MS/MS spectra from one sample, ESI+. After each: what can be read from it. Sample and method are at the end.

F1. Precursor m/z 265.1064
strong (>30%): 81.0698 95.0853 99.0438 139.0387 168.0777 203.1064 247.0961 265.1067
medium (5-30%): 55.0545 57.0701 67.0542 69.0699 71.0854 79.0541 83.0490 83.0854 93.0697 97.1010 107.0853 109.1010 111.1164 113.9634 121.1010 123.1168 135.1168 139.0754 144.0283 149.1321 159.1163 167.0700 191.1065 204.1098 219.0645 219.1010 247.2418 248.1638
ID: Composition C14H17O5+; not identified further. Elutes at 12.3 min.
Peak formulas, by exact mass: m/z 265.1067 C14H17O5+ (precursor); m/z 247.0961 C14H15O4+ (loss of H2O); m/z 219.1010 C13H15O3+ (loss of CH2O2); m/z 219.0645 C12H11O4+ (loss of C2H6O); m/z 203.1064 C13H15O2+ (loss of CH2O3); m/z 191.1065 C12H15O2+ (loss of C2H2O3); m/z 168.0777 C9H12O3+•; m/z 167.0700 C9H11O3+ (loss of C5H6O2); m/z 159.1163 C12H15+ (loss of C2H2O5); m/z 149.1321 C11H17+ (loss of C3O5); m/z 139.0754 C8H11O2+ (loss of C6H6O3); m/z 139.0387 C7H7O3+ (loss of C7H10O2); m/z 135.1168 C10H15+ (loss of C4H2O5); m/z 121.1010 C9H13+ (loss of C5H4O5); m/z 109.1010 C8H13+ (loss of C6H4O5); m/z 107.0853 C8H11+ (loss of C6H6O5); m/z 99.0438 C5H7O2+ (loss of C9H10O3); m/z 97.1010 C7H13+ (loss of C7H4O5); m/z 95.0853 C7H11+ (loss of C7H6O5); m/z 93.0697 C7H9+ (loss of C7H8O5); m/z 83.0854 C6H11+ (loss of C8H6O5); m/z 83.0490 C5H7O+ (loss of C9H10O4); m/z 81.0698 C6H9+ (loss of C8H8O5); m/z 79.0541 C6H7+ (loss of C8H10O5); m/z 71.0854 C5H11+ (loss of C9H6O5); m/z 69.0699 C5H9+ (loss of C9H8O5); m/z 67.0542 C5H7+ (loss of C9H10O5); m/z 57.0701 C4H9+; m/z 55.0545 C4H7+

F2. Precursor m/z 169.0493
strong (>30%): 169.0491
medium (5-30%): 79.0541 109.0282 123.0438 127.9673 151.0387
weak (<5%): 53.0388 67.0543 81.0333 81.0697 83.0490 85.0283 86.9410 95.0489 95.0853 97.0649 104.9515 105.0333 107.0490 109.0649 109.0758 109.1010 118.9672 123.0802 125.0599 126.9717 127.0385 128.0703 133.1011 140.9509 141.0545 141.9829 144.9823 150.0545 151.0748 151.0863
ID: Ion C8H9O4+, likely [M+H]+ of C8H8O4; structure open. Elutes at 12.1 min.
Peak formulas, by exact mass: m/z 169.0491 C8H9O4+ (precursor); m/z 151.0387 C8H7O3+ (loss of H2O); m/z 141.0545 C7H9O3+ (loss of CO); m/z 127.0385 C6H7O3+ (loss of C2H2O); m/z 125.0599 C7H9O2+ (loss of CO2); m/z 123.0438 C7H7O2+ (loss of CH2O2); m/z 109.0282 C6H5O2+ (loss of C2H4O2); m/z 107.0490 C7H7O+ (loss of CH2O3); m/z 105.0333 C7H5O+ (loss of CH2O2 + H2O); m/z 97.0649 C6H9O+ (loss of C2O3); m/z 95.0489 C6H7O+ (loss of C2H2O3); m/z 85.0283 C4H5O2+ (loss of C4H4O2); m/z 83.0490 C5H7O+ (loss of C3H2O3); m/z 81.0697 C6H9+ (loss of C2O4); m/z 81.0333 C5H5O+ (loss of C3H4O3); m/z 79.0541 C6H7+ (loss of C2H2O4); m/z 67.0543 C5H7+ (loss of C3H2O4); m/z 53.0388 C4H5+ (loss of C4H4O4)
Possible structures for C8H8O4 [M+H]+ (probability): Norcantharidin, O=C1OC(=O)C2C3CCC(O3)C12 (0.10); something else (0.90)

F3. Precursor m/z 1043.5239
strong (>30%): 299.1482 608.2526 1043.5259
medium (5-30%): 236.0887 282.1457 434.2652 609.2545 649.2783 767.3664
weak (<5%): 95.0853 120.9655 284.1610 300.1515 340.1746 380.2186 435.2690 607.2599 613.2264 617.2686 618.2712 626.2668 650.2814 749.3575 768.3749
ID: Unassigned. Elutes at 12.0 min.

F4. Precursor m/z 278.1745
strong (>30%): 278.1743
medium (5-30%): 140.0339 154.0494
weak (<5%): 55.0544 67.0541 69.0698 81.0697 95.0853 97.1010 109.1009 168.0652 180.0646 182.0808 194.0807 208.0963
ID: Ion C16H24NO3+, likely [M+H]+ of C16H23NO3; structure open. Elutes at 12.5 min.
Peak formulas, by exact mass: m/z 278.1743 C16H24NO3+ (precursor); m/z 208.0963 C11H14NO3+ (loss of C5H10); m/z 194.0807 C10H12NO3+ (loss of C6H12); m/z 182.0808 C9H12NO3+ (loss of C7H12); m/z 168.0652 C8H10NO3+ (loss of C8H14); m/z 154.0494 C7H8NO3+ (loss of C9H16); m/z 140.0339 C6H6NO3+ (loss of C10H18); m/z 109.1009 C8H13+ (loss of C8H11NO3); m/z 97.1010 C7H13+ (loss of C9H11NO3); m/z 95.0853 C7H11+ (loss of C9H13NO3); m/z 81.0697 C6H9+ (loss of C10H15NO3); m/z 69.0698 C5H9+; m/z 67.0541 C5H7+; m/z 55.0544 C4H7+
Possible structures for C16H23NO3 [M+H]+ (probability): Cordypyridone B, C=CC1(C)CC(C)CC(C)C1c1c(O)ccn(O)c1=O (0.33); CC1CC(C)C2c3c(ccn(O)c3=O)OC(C)C2(C)C1 (0.16); C=CCC1CC(C)CC(C)C1c1c(O)ccn(O)c1=O (0.12); Hypocrellutin A, CC1CC(C)C2c3c(ccn(O)c3=O)OC(C)(C1)C2C (0.10); something else (0.29)

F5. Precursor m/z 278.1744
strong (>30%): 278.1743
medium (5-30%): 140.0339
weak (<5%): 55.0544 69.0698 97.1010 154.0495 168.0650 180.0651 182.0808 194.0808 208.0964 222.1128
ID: Neutral formula C16H23NO3 ([M+H]+); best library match 2-hydroxy-6,6a,8,10-tetramethyl-6,7,8,9,10,10a-hexahydroisochromeno[4,3-c]pyridin-1-one, SMILES CC1CC(C)C2c3c(ccn(O)c3=O)OC(C)C2(C)C1. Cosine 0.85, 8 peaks. Elutes at 12.2 min.
Peak formulas, by exact mass: m/z 278.1743 C16H24NO3+ (precursor); m/z 222.1128 C12H16NO3+ (loss of C4H8); m/z 208.0964 C11H14NO3+ (loss of C5H10); m/z 194.0808 C10H12NO3+ (loss of C6H12); m/z 182.0808 C9H12NO3+ (loss of C7H12); m/z 180.0651 C9H10NO3+ (loss of C7H14); m/z 168.0650 C8H10NO3+ (loss of C8H14); m/z 154.0495 C7H8NO3+ (loss of C9H16); m/z 140.0339 C6H6NO3+ (loss of C10H18)

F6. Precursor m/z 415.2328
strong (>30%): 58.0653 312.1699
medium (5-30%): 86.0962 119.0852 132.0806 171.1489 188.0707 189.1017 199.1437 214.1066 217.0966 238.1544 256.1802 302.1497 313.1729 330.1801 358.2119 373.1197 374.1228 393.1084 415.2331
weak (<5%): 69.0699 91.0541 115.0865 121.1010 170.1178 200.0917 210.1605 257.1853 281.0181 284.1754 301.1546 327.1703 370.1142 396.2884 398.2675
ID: C22H30N4O4, [M+H]+: Tentoxin or an isomer (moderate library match). CC(C)CC1NC(=O)C(C)N(C)C(=O)CNC(=O)C(=Cc2ccccc2)N(C)C1=O. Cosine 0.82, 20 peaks. Elutes at 12.3 min.
Peak formulas, by exact mass: m/z 415.2331 C22H31N4O4+ (precursor); m/z 358.2119 C20H28N3O3+ (loss of C2H3NO); m/z 330.1801 C18H24N3O3+ (loss of C4H7NO); m/z 327.1703 C19H23N2O3+ (loss of C3H8N2O); m/z 312.1699 C18H22N3O2+ (loss of C4H9NO2); m/z 302.1497 C16H20N3O3+ (loss of C6H11NO); m/z 301.1546 C17H21N2O3+ (loss of C5H10N2O); m/z 284.1754 C17H22N3O+ (loss of C5H9NO3); m/z 256.1802 C16H22N3+ (loss of C6H9NO4); m/z 238.1544 C12H20N3O2+ (loss of C10H11NO2); m/z 217.0966 C12H13N2O2+ (loss of C10H18N2O2); m/z 210.1605 C11H20N3O+; m/z 199.1437 C10H19N2O2+; m/z 189.1017 C11H13N2O+; m/z 188.0707 C11H10NO2+; m/z 171.1489 C9H19N2O+; m/z 132.0806 C9H10N+; m/z 115.0865 C5H11N2O+; m/z 91.0541 C7H7+; m/z 86.0962 C5H12N+; m/z 69.0699 C5H9+; m/z 58.0653 C3H8N+

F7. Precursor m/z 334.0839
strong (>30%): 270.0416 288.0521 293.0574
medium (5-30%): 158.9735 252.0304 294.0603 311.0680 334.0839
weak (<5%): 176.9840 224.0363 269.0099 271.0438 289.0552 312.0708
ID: No confident match or formula. Elutes at 12.4 min.

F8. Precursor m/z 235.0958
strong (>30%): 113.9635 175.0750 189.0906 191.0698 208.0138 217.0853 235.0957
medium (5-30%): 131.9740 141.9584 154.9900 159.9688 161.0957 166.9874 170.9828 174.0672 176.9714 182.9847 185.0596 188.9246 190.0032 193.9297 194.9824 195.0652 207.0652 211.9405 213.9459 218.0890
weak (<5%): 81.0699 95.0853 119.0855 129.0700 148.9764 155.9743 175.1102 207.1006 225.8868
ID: Composition C13H15O4+; not identified further. Elutes at 12.4 min.
Peak formulas, by exact mass: m/z 235.0957 C13H15O4+ (precursor); m/z 217.0853 C13H13O3+ (loss of H2O); m/z 207.1006 C12H15O3+ (loss of CO); m/z 207.0652 C11H11O4+ (loss of C2H4); m/z 195.0652 C10H11O4+ (loss of C3H4); m/z 191.0698 C11H11O3+ (loss of C2H4O); m/z 189.0906 C12H13O2+ (loss of CH2O2); m/z 185.0596 C12H9O2+ (loss of CH6O2); m/z 175.0750 C11H11O2+ (loss of C2H4O2); m/z 174.0672 C11H10O2+•; m/z 161.0957 C11H13O+ (loss of C2H2O3); m/z 129.0700 C10H9+ (loss of C3H6O4); m/z 119.0855 C9H11+ (loss of C4H4O4); m/z 95.0853 C7H11+ (loss of C6H4O4); m/z 81.0699 C6H9+ (loss of C7H6O4)

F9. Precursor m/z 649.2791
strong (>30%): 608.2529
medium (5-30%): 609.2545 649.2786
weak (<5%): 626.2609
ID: No confident match or formula. Elutes at 12.2 min.

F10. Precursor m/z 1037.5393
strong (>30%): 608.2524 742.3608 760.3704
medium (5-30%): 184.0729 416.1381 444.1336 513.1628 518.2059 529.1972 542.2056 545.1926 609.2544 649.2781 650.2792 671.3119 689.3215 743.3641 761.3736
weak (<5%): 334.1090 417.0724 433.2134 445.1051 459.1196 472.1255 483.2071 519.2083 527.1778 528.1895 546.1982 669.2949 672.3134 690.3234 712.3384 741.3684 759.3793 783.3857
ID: Unknown. Elutes at 12.0 min.

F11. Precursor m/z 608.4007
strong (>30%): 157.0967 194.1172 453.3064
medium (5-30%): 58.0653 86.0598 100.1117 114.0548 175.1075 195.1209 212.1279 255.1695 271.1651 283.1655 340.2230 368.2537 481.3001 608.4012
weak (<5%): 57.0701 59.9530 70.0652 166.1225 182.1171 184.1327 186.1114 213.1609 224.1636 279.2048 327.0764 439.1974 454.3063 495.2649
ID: Ion C31H54N5O7+, likely [M+H]+ of C31H53N5O7; structure open. Class: Peptidomimetics. Elutes at 12.3 min.
Peak formulas, by exact mass: m/z 608.4012 C31H54N5O7+ (precursor); m/z 481.3001 C24H41N4O6+ (loss of C7H13NO); m/z 453.3064 C23H41N4O5+ (loss of C8H13NO2); m/z 368.2537 C19H34N3O4+; m/z 340.2230 C17H30N3O4+; m/z 283.1655 C14H23N2O4+; m/z 271.1651 C13H23N2O4+; m/z 255.1695 C13H23N2O3+; m/z 212.1279 C11H18NO3+; m/z 194.1172 C11H16NO2+; m/z 175.1075 C7H15N2O3+; m/z 157.0967 C7H13N2O2+; m/z 114.0548 C5H8NO2+; m/z 100.1117 C6H14N+; m/z 86.0598 C4H8NO+; m/z 58.0653 C3H8N+
Possible structures for C31H53N5O7 [M+H]+ (probability): CCC(C)C1NC(=O)C2CCCN2C(=O)C(C(C)CC)OC(=O)CCNC(=O)C(C)N(C)C(=O)C(C(C)CC)N(C)C1=O (0.07); CCC(C)C1N=C(O)C2CCCN2C(=O)C(CC(C)C)OC(=O)CCN=C(O)C(C)N(C)C(=O)C(C(C)CC)N(C)C1=O (0.06); something else (0.87)

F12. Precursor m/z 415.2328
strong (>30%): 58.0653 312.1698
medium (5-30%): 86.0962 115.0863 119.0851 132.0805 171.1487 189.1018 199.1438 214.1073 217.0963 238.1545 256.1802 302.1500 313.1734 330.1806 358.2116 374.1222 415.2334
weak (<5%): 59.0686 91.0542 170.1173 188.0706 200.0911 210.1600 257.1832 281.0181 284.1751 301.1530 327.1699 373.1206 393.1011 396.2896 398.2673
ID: Level 3: C22H30N4O4 | [M+H]+ | Tentoxin or isomer | CC(C)CC1NC(=O)C(C)N(C)C(=O)CNC(=O)C(=Cc2ccccc2)N(C)C1=O. Belongs to Carboxylic acids and derivatives. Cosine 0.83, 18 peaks. Elutes at 12.4 min.
Peak formulas, by exact mass: m/z 415.2334 C22H31N4O4+ (precursor); m/z 358.2116 C20H28N3O3+ (loss of C2H3NO); m/z 330.1806 C18H24N3O3+ (loss of C4H7NO); m/z 327.1699 C19H23N2O3+ (loss of C3H8N2O); m/z 312.1698 C18H22N3O2+ (loss of C4H9NO2); m/z 302.1500 C16H20N3O3+ (loss of C6H11NO); m/z 301.1530 C17H21N2O3+ (loss of C5H10N2O); m/z 284.1751 C17H22N3O+ (loss of C5H9NO3); m/z 256.1802 C16H22N3+ (loss of C6H9NO4); m/z 238.1545 C12H20N3O2+ (loss of C10H11NO2); m/z 217.0963 C12H13N2O2+ (loss of C10H18N2O2); m/z 210.1600 C11H20N3O+; m/z 199.1438 C10H19N2O2+; m/z 189.1018 C11H13N2O+; m/z 188.0706 C11H10NO2+; m/z 171.1487 C9H19N2O+; m/z 132.0805 C9H10N+; m/z 115.0863 C5H11N2O+; m/z 91.0542 C7H7+; m/z 86.0962 C5H12N+; m/z 58.0653 C3H8N+

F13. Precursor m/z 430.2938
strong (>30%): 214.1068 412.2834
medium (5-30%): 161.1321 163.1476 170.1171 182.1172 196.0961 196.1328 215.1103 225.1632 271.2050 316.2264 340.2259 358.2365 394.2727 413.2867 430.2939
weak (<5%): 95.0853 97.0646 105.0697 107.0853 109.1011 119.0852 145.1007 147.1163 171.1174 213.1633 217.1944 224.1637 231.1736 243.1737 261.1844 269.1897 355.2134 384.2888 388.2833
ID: [M+H]+ of C26H39NO4; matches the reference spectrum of C1=CC(C2(C)OC2C)C(C(=O)c2c(O)c(C(C)CC)n(C)c2O)C2C(C)CC(C)CC12. Elutes at 12.2 min.
Peak formulas, by exact mass: m/z 430.2939 C26H40NO4+ (precursor); m/z 412.2834 C26H38NO3+ (loss of H2O); m/z 394.2727 C26H36NO2+ (loss of 2 H2O); m/z 388.2833 C24H38NO3+ (loss of C2H2O); m/z 384.2888 C25H38NO2+ (loss of CH2O2); m/z 358.2365 C22H32NO3+ (*C1C=CC2CC(C)CC(C)C2C1C(=O)c1c(O)c(C(C)CC)n(C)c1O); m/z 340.2259 C22H30NO2+ (loss of C4H10O2); m/z 316.2264 C20H30NO2+ (loss of C6H10O2); m/z 261.1844 C17H25O2+ (*C(=O)C1C2C(C)CC(C)CC2C=CC1C1(C)OC1C); m/z 243.1737 C17H23O+ (loss of C9H17NO3); m/z 231.1736 C16H23O+ (loss of C10H17NO3); m/z 225.1632 C17H21+; m/z 224.1637 C13H22NO2+; m/z 217.1944 C16H25+; m/z 214.1068 C10H16NO4+; m/z 213.1633 C16H21+; m/z 196.1328 C11H18NO2+; m/z 196.0961 C10H14NO3+ (*C(=O)c1c(O)c(C(C)CC)n(C)c1O); m/z 182.1172 C10H16NO2+; m/z 171.1174 C13H15+; m/z 170.1171 C9H16NO2+ (*c1c(O)c(C(C)CC)n(C)c1O); m/z 163.1476 C12H19+; m/z 161.1321 C12H17+; m/z 147.1163 C11H15+; m/z 145.1007 C11H13+; m/z 119.0852 C9H11+; m/z 109.1011 C8H13+; m/z 107.0853 C8H11+; m/z 105.0697 C8H9+; m/z 97.0646 C6H9O+; m/z 95.0853 C7H11+

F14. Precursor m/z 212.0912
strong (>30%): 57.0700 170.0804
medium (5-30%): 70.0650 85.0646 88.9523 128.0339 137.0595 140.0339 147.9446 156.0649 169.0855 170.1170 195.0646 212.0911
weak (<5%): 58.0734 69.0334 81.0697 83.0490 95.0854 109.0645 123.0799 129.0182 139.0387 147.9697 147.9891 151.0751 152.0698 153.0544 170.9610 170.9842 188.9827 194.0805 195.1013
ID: Composition C10H14NO4+; not identified further. Elutes at 12.4 min.
Peak formulas, by exact mass: m/z 212.0911 C10H14NO4+ (precursor); m/z 195.0646 C10H11O4+ (loss of NH3); m/z 194.0805 C10H12NO3+ (loss of H2O); m/z 170.0804 C8H12NO3+ (loss of C2H2O); m/z 169.0855 C9H13O3+ (loss of HNCO); m/z 156.0649 C7H10NO3+ (loss of C3H4O); m/z 140.0339 C6H6NO3+ (loss of C4H8O); m/z 137.0595 C8H9O2+ (loss of C2H5NO2); m/z 128.0339 C5H6NO3+ (loss of C5H8O); m/z 85.0646 C5H9O+ (loss of C5H5NO3); m/z 70.0650 C4H8N+ (loss of C6H6O4); m/z 57.0700 C4H9+ (loss of C6H5NO4)

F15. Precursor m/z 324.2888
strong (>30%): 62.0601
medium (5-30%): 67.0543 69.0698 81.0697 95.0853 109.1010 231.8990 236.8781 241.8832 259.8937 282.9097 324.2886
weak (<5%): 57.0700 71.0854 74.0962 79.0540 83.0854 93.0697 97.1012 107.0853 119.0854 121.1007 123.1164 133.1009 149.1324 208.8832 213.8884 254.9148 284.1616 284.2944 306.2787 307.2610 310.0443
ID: Lipid: NAE 18:2 (C20H37NO2, [M+H]+). Elutes at 12.2 min.
Peak formulas, by exact mass: m/z 324.2886 C20H38NO2+ (precursor); m/z 109.1010 C8H13+; m/z 95.0853 C7H11+; m/z 81.0697 C6H9+; m/z 69.0698 C5H9+; m/z 67.0543 C5H7+; m/z 62.0601 C2H8NO+

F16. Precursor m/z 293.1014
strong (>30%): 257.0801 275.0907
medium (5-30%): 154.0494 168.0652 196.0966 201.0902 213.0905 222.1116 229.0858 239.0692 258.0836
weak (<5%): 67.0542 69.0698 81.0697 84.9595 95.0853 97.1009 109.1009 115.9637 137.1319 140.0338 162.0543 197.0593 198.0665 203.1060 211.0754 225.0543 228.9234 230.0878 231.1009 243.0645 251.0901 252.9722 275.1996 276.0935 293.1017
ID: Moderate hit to Altenuene, O(C)c1cc(O)c2c(c1)C1=CC(O)C(O)CC1(C)OC2=O; C15H16O6 as [M+H]+. The formula is firmer than the structure. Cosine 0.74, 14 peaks. Elutes at 12.2 min.
Peak formulas, by exact mass: m/z 293.1017 C15H17O6+ (precursor); m/z 275.0907 C15H15O5+ (loss of H2O); m/z 257.0801 C15H13O4+ (loss of 2 H2O); m/z 239.0692 C15H11O3+ (loss of 3 H2O); m/z 231.1009 C14H15O3+ (loss of CH2O3); m/z 229.0858 C14H13O3+ (loss of CH2O2 + H2O); m/z 225.0543 C14H9O3+ (loss of CH8O3); m/z 213.0905 C14H13O2+ (loss of CH4O4); m/z 211.0754 C14H11O2+ (loss of CH6O4); m/z 203.1060 C13H15O2+ (loss of C2H2O4); m/z 201.0902 C13H13O2+ (loss of C2H4O4); m/z 197.0593 C13H9O2+ (loss of C2H8O4)

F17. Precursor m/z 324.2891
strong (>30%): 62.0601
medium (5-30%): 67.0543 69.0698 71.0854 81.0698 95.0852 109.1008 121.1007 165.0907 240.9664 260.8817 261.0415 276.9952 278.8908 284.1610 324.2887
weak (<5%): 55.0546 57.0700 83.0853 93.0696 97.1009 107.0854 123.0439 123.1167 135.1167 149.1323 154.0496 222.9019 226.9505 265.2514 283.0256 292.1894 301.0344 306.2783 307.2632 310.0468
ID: NAE 18:2, C20H37NO2, [M+H]+; N-acylethanolamine by its class-specific fragments. Elutes at 12.5 min.
Peak formulas, by exact mass: m/z 324.2887 C20H38NO2+ (precursor); m/z 306.2783 C20H36NO+ (loss of H2O); m/z 165.0907 C10H13O2+ (loss of C10H25N); m/z 135.1167 C10H15+ (loss of C10H23NO2); m/z 123.0439 C7H7O2+; m/z 121.1007 C9H13+; m/z 109.1008 C8H13+; m/z 95.0852 C7H11+; m/z 93.0696 C7H9+; m/z 83.0853 C6H11+; m/z 81.0698 C6H9+; m/z 71.0854 C5H11+; m/z 69.0698 C5H9+; m/z 67.0543 C5H7+; m/z 62.0601 C2H8NO+; m/z 57.0700 C4H9+

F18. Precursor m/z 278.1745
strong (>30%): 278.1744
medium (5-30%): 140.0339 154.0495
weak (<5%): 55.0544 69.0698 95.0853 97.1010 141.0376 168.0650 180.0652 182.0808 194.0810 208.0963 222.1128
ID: Composition C16H24NO3+; not identified further. Elutes at 12.3 min.
Peak formulas, by exact mass: m/z 278.1744 C16H24NO3+ (precursor); m/z 208.0963 C11H14NO3+ (loss of C5H10); m/z 194.0810 C10H12NO3+ (loss of C6H12); m/z 182.0808 C9H12NO3+ (loss of C7H12); m/z 180.0652 C9H10NO3+ (loss of C7H14); m/z 168.0650 C8H10NO3+ (loss of C8H14); m/z 154.0495 C7H8NO3+ (loss of C9H16); m/z 140.0339 C6H6NO3+ (loss of C10H18); m/z 97.1010 C7H13+ (loss of C9H11NO3); m/z 95.0853 C7H11+ (loss of C9H13NO3); m/z 69.0698 C5H9+; m/z 55.0544 C4H7+

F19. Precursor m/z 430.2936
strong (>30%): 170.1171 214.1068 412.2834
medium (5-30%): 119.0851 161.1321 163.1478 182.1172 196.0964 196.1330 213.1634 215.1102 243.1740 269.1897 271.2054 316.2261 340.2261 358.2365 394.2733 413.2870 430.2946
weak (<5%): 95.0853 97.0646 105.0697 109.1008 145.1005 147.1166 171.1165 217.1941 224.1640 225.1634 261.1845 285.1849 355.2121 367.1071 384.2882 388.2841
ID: Level 2: C26H39NO4 | [M+H]+ | c1(O)c(C(=O)C2C3C(C)CC(C)CC3C=CC2C2(C)OC2C)c(O)n(C)c1C(C)CC. Elutes at 12.4 min.
Peak formulas, by exact mass: m/z 430.2946 C26H40NO4+ (precursor); m/z 412.2834 C26H38NO3+ (loss of H2O); m/z 394.2733 C26H36NO2+ (loss of 2 H2O); m/z 388.2841 C24H38NO3+ (loss of C2H2O); m/z 384.2882 C25H38NO2+ (loss of CH2O2); m/z 358.2365 C22H32NO3+ (*C1C=CC2CC(C)CC(C)C2C1C(=O)c1c(O)c(C(C)CC)n(C)c1O); m/z 340.2261 C22H30NO2+ (loss of C4H10O2); m/z 316.2261 C20H30NO2+ (loss of C6H10O2); m/z 285.1849 C19H25O2+ (loss of C7H15NO2); m/z 261.1845 C17H25O2+ (*C(=O)C1C2C(C)CC(C)CC2C=CC1C1(C)OC1C); m/z 243.1740 C17H23O+ (loss of C9H17NO3); m/z 225.1634 C17H21+; m/z 224.1640 C13H22NO2+; m/z 217.1941 C16H25+; m/z 214.1068 C10H16NO4+; m/z 213.1634 C16H21+; m/z 196.1330 C11H18NO2+; m/z 196.0964 C10H14NO3+ (*C(=O)c1c(O)c(C(C)CC)n(C)c1O); m/z 182.1172 C10H16NO2+; m/z 171.1165 C13H15+; m/z 170.1171 C9H16NO2+ (*c1c(O)c(C(C)CC)n(C)c1O); m/z 163.1478 C12H19+; m/z 161.1321 C12H17+; m/z 147.1166 C11H15+; m/z 145.1005 C11H13+; m/z 119.0851 C9H11+; m/z 109.1008 C8H13+; m/z 105.0697 C8H9+; m/z 97.0646 C6H9O+; m/z 95.0853 C7H11+

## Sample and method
Organism listed for the study: Alternaria
MS platform: Q Exactive
Time: 3 weeks
Method: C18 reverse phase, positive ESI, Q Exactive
Extract: ethyl acetate
Material: fungal culture extract
Title: Chemical and Genetic Fungal Diversity
